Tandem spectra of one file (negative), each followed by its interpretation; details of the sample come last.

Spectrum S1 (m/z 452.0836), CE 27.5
- 61.988=2.1
- 71.014=3.5
- 107.014=5.2
- 108.022=13.6 C6H4O2-•
- 123.009=5.2
- 125.025=30.3 C6H5O3-
- 138.020=100.0 C6H4NO3-
- 139.023=3.6
- 151.004=4.3
- 169.014=44.0 C7H5O5-
- 170.017=2.2
- 313.057=67.4 C13H13O9- (loss of C6H5NO3)
- 314.060=5.6
- 452.083=30.9 C19H18NO12- (precursor)
-> Composition C19H18NO12-; not identified further.

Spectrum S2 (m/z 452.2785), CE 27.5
- 78.959=18.2 O3P-
- 140.012=4.8 C2H7NO4P-
- 196.038=9.4 C5H11NO5P-
- 255.233=100.0 C16H31O2- (loss of C5H12NO5P)
- 256.237=10.6
- 452.278=24.0 C21H43NO7P- (precursor)
-> LPE 16:0, C21H44NO7P, [M-H]-; lysophosphatidylethanolamine by its class-specific fragments. Branching and the place of the chain on the backbone are not determined.

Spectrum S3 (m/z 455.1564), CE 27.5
- 59.014=25.8 C2H3O2-
- 71.014=12.7 C3H3O2-
- 89.025=17.8 C3H5O3-
- 96.960=28.8
- 99.045=19.2 C5H7O2-
- 117.056=35.0 C5H9O3-
- 134.037=42.8 C8H6O2-•
- 160.017=19.8
- 175.040=27.4 C10H7O3-
- 191.071=11.4 C11H11O3-
- 193.051=40.6 C10H9O4-
- 235.061=21.7 C12H11O5-
- 279.108=100.0 C11H19O8- (loss of C10H8O3)
- 455.155=78.6 C21H27O11- (precursor)
-> Composition C21H27O11-; not identified further.

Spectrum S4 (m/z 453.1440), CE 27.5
- 79.957=4.1
- 95.952=2.3
- 96.960=100.0 HO4S-
- 273.080=3.9
- 291.091=3.9
- 333.101=4.8 C14H21O7S- (loss of C4H8O4)
- 363.113=2.2
- 393.123=4.8 C16H25O9S- (loss of C2H4O2)
- 453.144=48.3 C18H29O11S- (precursor)
-> Likely formula C18H30O11S ([M-H]-, ion C18H29O11S-).

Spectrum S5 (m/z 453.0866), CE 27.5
- 59.014=3.6
- 61.988=3.1
- 79.957=5.2
- 96.960=100.0 HO4S-
- 125.024=4.3 C6H5O3-
- 169.014=3.3
- 300.999=3.0
- 453.086=24.4 C20H21O10S- (precursor)
-> Likely formula C20H22O10S ([M-H]-, ion C20H21O10S-).

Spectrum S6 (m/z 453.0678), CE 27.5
- 117.056=9.1 C5H9O3-
- 123.009=17.6
- 124.017=20.4 C6H4O3-•
- 125.025=34.6 C6H5O3-
- 169.014=36.3 C7H5O5-
- 175.040=8.3 C10H7O3-
- 190.027=14.5 C10H6O4-•
- 203.035=11.5 C11H7O4-
- 217.014=15.2
- 218.022=14.1 C11H6O5-•
- 246.017=54.5
- 247.025=100.0 C12H7O6-
- 409.078=55.0 C18H17O11- (loss of CO2)
- 410.080=7.6
-> Likely formula C19H18O13 ([M-H]-, ion C19H17O13-).

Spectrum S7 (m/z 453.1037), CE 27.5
- 107.014=7.9
- 123.009=12.0
- 124.017=19.0 C6H4O3-•
- 125.025=44.6 C6H5O3-
- 139.004=4.4
- 139.040=27.4 C7H7O3-
- 140.011=2.8
- 151.004=9.3
- 165.019=3.6 C8H5O4-
- 168.006=2.7
- 169.014=55.4 C7H5O5-
- 225.076=2.2
- 313.056=17.2 C13H13O9- (loss of C7H8O3)
- 453.104=100.0 C20H21O12- (precursor)
-> Composition C20H21O12-; not identified further. Class: Organooxygen compounds.

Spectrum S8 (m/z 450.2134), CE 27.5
- 57.035=2.8
- 61.988=100.0
- 78.959=3.6
- 85.066=2.4
- 109.066=5.2 C7H9O-
- 111.045=3.5
- 125.025=4.8 C6H5O3-
- 153.056=19.1 C8H9O3-
- 154.059=6.2
-> Composition C23H32NO8-; not identified further. Class: Steroids and steroid derivatives.

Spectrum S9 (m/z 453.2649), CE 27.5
- 85.066=17.5 C5H9O-
- 97.030=5.0 C5H5O2-
- 111.045=4.4 C6H7O2-
- 153.056=100.0 C8H9O3-
- 154.059=4.7
- 299.202=3.0
- 453.265=5.3 C28H37O5- (precursor)
-> Likely formula C28H38O5 ([M-H]-, ion C28H37O5-).
Candidates for C28H38O5 [M-H]-, with the chance of each: CCC=CCC=CCC=CCC=CCCCCC1(O)CC(=O)c2c(O)c(C)c(O)c(C)c2O1 (in silico) 0.14; none of these 0.86

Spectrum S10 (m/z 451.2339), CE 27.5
- 57.034=6.7 C3H5O-
- 81.035=7.7 C5H5O-
- 83.014=3.5 C4H3O2-
- 85.030=5.3 C4H5O2-
- 95.014=4.3 C5H3O2-
- 124.017=5.0
- 125.024=69.3 C6H5O3-
- 151.004=4.4
- 152.011=7.3 C7H4O4-•
- 166.027=5.9
- 179.035=8.2 C9H7O4-
- 235.098=3.4 C13H15O4-
- 247.170=4.6 C16H23O2-
- 451.234=100.0 C24H35O8- (precursor)
-> Likely formula C24H36O8 ([M-H]-, ion C24H35O8-).

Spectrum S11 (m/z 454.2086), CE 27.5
- 61.988=100.0
- 81.035=3.1
- 85.066=3.8
- 123.045=2.0
- 125.024=7.6 C6H5O3-
- 139.040=3.5
- 151.004=2.2
- 153.056=6.7 C8H9O3-
- 166.027=2.0
- 391.215=2.9
-> Precursor ion composition C22H32NO9-; no structure assigned.

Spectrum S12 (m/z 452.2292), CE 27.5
- 59.014=2.5
- 61.988=100.0
- 71.051=2.0
- 95.050=4.0 C6H7O-
- 113.025=2.0
- 125.025=2.3
- 139.040=10.1 C7H7O3-
- 165.020=3.0
- 371.186=5.2
- 389.234=30.3
- 390.237=4.7
-> Ion formula probably C23H34NO8-.

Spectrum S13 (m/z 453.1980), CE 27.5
- 59.014=100.0 C2H3O2-
- 61.988=11.3
- 71.014=57.4 C3H3O2-
- 73.029=10.0 C3H5O2-
- 85.029=9.8 C4H5O2-
- 87.009=8.2 C3H3O3-
- 89.024=98.3 C3H5O3-
- 101.024=47.6 C4H5O3-
- 113.025=12.7 C5H5O3-
- 125.025=8.4 C6H5O3-
- 131.035=42.7 C5H7O4-
- 149.046=93.2 C5H9O5-
- 191.056=18.2 C7H11O6-
- 393.177=46.7 C17H29O10- (loss of C2H4O2)
-> Composition C19H33O12-; not identified further. Class: Fatty Acyls.

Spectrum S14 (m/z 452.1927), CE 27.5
- 59.014=2.4
- 61.988=100.0
- 70.036=5.7
- 81.035=5.0 C5H5O-
- 83.014=2.4
- 125.024=19.2 C6H5O3-
- 271.171=2.4
- 315.159=2.1
- 371.186=4.1
- 389.197=76.2
- 390.200=10.3
-> Precursor ion composition C22H30NO9-; no structure assigned.

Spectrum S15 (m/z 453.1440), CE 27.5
- 79.957=3.7
- 96.960=100.0 HO4S-
- 273.081=3.9
- 291.091=4.6 C12H19O6S- (loss of C6H10O5)
- 333.101=5.6 C14H21O7S- (loss of C4H8O4)
- 363.111=3.2
- 393.123=4.9 C16H25O9S- (loss of C2H4O2)
- 453.144=46.7 C18H29O11S- (precursor)
-> Composition C18H29O11S-; not identified further.

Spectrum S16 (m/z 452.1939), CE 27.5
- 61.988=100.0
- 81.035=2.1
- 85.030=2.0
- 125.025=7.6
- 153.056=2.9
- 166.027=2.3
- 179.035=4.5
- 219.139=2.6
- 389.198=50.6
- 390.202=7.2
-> Unassigned.

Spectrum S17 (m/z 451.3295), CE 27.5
- 61.988=5.7
- 81.035=8.8 C5H5O-
- 83.050=24.5 C5H7O-
- 125.025=5.0 C6H5O3-
- 125.072=3.0 C6H9N2O-
- 138.020=12.6 C6H4NO3-
- 169.014=5.7
- 207.150=2.8 C12H19N2O-
- 224.177=4.8 C12H22N3O-
- 225.161=11.6 C12H21N2O2-
- 313.057=8.7
- 333.230=4.2 C18H29N4O2- (loss of C6H14O2)
- 433.319=5.6 C24H41N4O3- (loss of H2O)
- 451.329=100.0 C24H43N4O4- (precursor)
-> Composition C24H43N4O4-; not identified further.

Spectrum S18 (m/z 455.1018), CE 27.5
- 79.957=31.9
- 95.952=11.8
- 96.960=100.0 HO4S-
- 110.976=4.4 CH3O4S-
- 167.002=3.8
- 259.028=2.7
- 440.078=4.6
- 455.102=84.5 C20H23O10S- (precursor)
-> Likely formula C20H24O10S ([M-H]-, ion C20H23O10S-).

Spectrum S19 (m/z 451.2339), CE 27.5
- 57.035=8.1 C3H5O-
- 81.035=6.2 C5H5O-
- 85.029=6.4 C4H5O2-
- 95.014=4.6 C5H3O2-
- 124.017=5.8
- 125.025=64.1 C6H5O3-
- 151.004=4.5
- 152.012=7.0 C7H4O4-•
- 166.027=7.0 C8H6O4-•
- 179.035=8.9 C9H7O4-
- 235.098=3.1 C13H15O4-
- 247.170=3.2 C16H23O2-
- 291.161=2.7 C17H23O4- (loss of C7H12O4)
- 451.234=100.0 C24H35O8- (precursor)
-> Likely formula C24H36O8 ([M-H]-, ion C24H35O8-).

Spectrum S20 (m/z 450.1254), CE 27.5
- 59.014=20.0 C2H3O2-
- 61.988=47.2
- 71.014=8.3 C3H3O2-
- 89.024=5.1 C3H5O3-
- 101.024=7.4 C4H5O3-
- 123.009=17.0
- 125.025=17.3 C6H5O3-
- 139.004=5.7
- 151.004=11.9
- 168.006=5.3
- 169.014=21.0 C7H5O5-
- 317.025=6.4
- 387.130=100.0
- 388.132=12.4
-> Level 4: C17H24NO13-.

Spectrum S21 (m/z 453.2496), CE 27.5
- 59.014=3.1
- 61.988=10.1
- 87.009=100.0 C3H3O3-
- 125.024=8.6 C6H5O3-
- 239.202=26.1 C15H27O2-
- 293.248=3.8
- 347.259=10.7 C22H35O3- (loss of C2H2O5)
- 365.234=7.8 C21H33O5- (loss of C3H4O3)
- 365.270=91.4 C22H37O4- (loss of C2O4)
- 366.274=12.5
- 367.249=3.1
- 409.259=6.3
- 417.228=6.7 C24H33O6- (loss of 2 H2O)
- 453.246=18.5 C24H37O8- (precursor)
-> Ion formula probably C24H37O8-.

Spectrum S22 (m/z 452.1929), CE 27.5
- 61.988=100.0
- 125.025=14.8 C6H5O3-
- 153.056=2.0
- 389.198=11.6
- 452.197=2.0 C22H30NO9- (precursor)
-> Level 4: C22H30NO9-.

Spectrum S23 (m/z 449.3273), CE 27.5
- 57.035=1.7 C3H5O-
- 85.066=1.9 C5H9O-
- 99.082=3.3 C6H11O-
- 123.082=9.9 C8H11O-
- 135.046=1.2 C8H7O2-
- 149.061=1.6 C9H9O2-
- 167.072=11.0 C9H11O3-
- 193.051=1.1 C10H9O4-
- 335.297=1.4 C22H39O2- (loss of C5H6O3)
- 363.328=1.3 C24H43O2- (loss of C3H2O3)
- 387.327=2.9 C26H43O2- (loss of CH2O3)
- 405.337=6.6 C26H45O3- (loss of CO2)
- 406.339=1.5
- 449.328=100.0 C27H45O5- (precursor)
-> Likely formula C27H46O5 ([M-H]-, ion C27H45O5-).

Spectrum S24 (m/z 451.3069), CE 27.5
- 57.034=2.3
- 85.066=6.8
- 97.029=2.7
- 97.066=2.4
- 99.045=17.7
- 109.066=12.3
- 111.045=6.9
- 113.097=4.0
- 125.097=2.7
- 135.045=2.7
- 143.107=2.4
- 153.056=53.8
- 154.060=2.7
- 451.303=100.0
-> No confident match or formula.

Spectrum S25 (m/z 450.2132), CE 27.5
- 61.988=100.0
- 139.040=4.2 C7H7O3-
- 153.057=2.5
- 387.218=27.5
- 388.220=3.6
-> Composition C23H32NO8-; not identified further. Class: Steroids and steroid derivatives.

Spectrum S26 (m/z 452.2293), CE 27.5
- 59.014=2.5
- 61.988=100.0
- 139.040=4.5 C7H7O3-
- 375.217=2.5
- 389.234=33.0
- 390.236=4.1
-> Ion formula probably C23H34NO8-.

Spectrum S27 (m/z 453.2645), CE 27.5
- 85.066=15.8 C5H9O-
- 97.030=3.3
- 111.045=4.9 C6H7O2-
- 153.056=100.0 C8H9O3-
- 154.059=4.1
- 299.202=2.4
- 453.265=7.3 C28H37O5- (precursor)
-> Likely formula C28H38O5 ([M-H]-, ion C28H37O5-).
Candidates for C28H38O5 [M-H]-, with the chance of each: CCC=CCC=CCC=CCC=CCCCCC1(O)CC(=O)c2c(O)c(C)c(O)c(C)c2O1 (in silico) 0.14; none of these 0.86

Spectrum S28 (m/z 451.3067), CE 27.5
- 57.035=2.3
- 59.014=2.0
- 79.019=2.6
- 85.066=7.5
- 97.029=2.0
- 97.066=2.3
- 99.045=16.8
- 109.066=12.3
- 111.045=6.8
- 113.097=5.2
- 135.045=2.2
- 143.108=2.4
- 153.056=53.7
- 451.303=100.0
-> No confident match or formula.

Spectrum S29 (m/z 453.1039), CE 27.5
- 71.014=3.3 C3H3O2-
- 107.014=7.6
- 123.009=14.4
- 124.017=25.8 C6H4O3-•
- 125.025=34.5 C6H5O3-
- 139.004=5.1
- 139.040=8.1 C7H7O3-
- 140.012=4.6 C6H4O4-•
- 151.004=7.8
- 168.007=7.1 C7H4O5-•
- 169.014=38.3 C7H5O5-
- 183.030=5.7 C8H7O5-
- 313.057=8.2 C13H13O9- (loss of C7H8O3)
- 453.104=100.0 C20H21O12- (precursor)
-> Composition C20H21O12-; not identified further. Class: Organooxygen compounds.

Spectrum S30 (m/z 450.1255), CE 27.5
- 59.014=5.0 C2H3O2-
- 61.988=19.9
- 71.014=4.4 C3H3O2-
- 101.024=3.5
- 123.009=14.7
- 125.024=12.3 C6H5O3-
- 139.004=3.8
- 151.004=8.6
- 168.007=3.6
- 169.014=12.5 C7H5O5-
- 317.024=2.9
- 319.212=3.5
- 387.130=100.0
- 388.133=9.2
-> Precursor ion composition C17H24NO13-; no structure assigned.

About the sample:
Species named by the depositors: Syzygium hancei
Acquired on: Q Exactive
Study: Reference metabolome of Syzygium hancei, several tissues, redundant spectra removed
